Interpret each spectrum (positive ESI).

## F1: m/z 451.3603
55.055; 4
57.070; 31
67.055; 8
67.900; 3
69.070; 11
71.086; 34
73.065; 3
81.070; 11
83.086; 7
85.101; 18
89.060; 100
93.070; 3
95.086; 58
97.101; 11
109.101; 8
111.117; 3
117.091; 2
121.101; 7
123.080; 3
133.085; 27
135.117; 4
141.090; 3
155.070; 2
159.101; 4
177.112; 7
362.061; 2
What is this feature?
Ion formula C24H51O7+; adduct and structure open. This ion alone may not settle the call. RT 22.7 min.
Fragment ions: m/z 159.101 C8H15O3+; m/z 121.101 C9H13+; m/z 109.101 C8H13+; m/z 97.101 C7H13+; m/z 95.086 C7H11+; m/z 85.101 C6H13+; m/z 83.086 C6H11+; m/z 81.070 C6H9+; m/z 71.086 C5H11+; m/z 69.070 C5H9+; m/z 67.055 C5H7+; m/z 57.070 C4H9+

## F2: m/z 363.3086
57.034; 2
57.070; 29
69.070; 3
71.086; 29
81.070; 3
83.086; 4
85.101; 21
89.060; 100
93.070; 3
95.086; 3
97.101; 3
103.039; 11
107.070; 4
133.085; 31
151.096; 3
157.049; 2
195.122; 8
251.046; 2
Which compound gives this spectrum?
[M+H]+ of C20H42O5. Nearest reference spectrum 3,6,9,12-Tetraoxatetracosan-1-ol, CCCCCCCCCCCCOCCOCCOCCOCCO; the fit is partial, so an isomer is as likely. Chain, branch and double-bond positions are not determined. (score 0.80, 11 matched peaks). RT 22.8 min.
Fragment ions: m/z 195.122 C8H19O5+; m/z 151.096 C6H15O4+; m/z 107.070 C4H11O3+; m/z 97.101 C7H13+; m/z 85.101 C6H13+; m/z 83.086 C6H11+; m/z 71.086 C5H11+; m/z 69.070 C5H9+; m/z 57.070 C4H9+

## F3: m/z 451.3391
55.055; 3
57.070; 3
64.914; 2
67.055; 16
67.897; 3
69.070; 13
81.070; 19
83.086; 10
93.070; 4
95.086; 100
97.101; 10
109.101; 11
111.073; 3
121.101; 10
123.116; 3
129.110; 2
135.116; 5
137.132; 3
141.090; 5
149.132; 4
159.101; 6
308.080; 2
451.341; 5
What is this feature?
Ion formula C27H47O5+; adduct and structure open. RT 22.8 min.
Fragment ions: m/z 451.341 C27H47O5+ (precursor); m/z 159.101 C8H15O3+; m/z 149.132 C11H17+; m/z 141.090 C8H13O2+; m/z 135.116 C10H15+; m/z 121.101 C9H13+; m/z 109.101 C8H13+; m/z 97.101 C7H13+; m/z 95.086 C7H11+; m/z 83.086 C6H11+; m/z 81.070 C6H9+; m/z 69.070 C5H9+; m/z 67.055 C5H7+

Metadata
Source: Maribacter aestuarii
Mass spectrometer: Q Exactive Plus
Preparation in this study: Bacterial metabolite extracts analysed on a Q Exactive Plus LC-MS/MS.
Material: bacterial metabolite extract
Setting: Wadden Sea isolate
Project: microbeMASST submission MPI Bremen
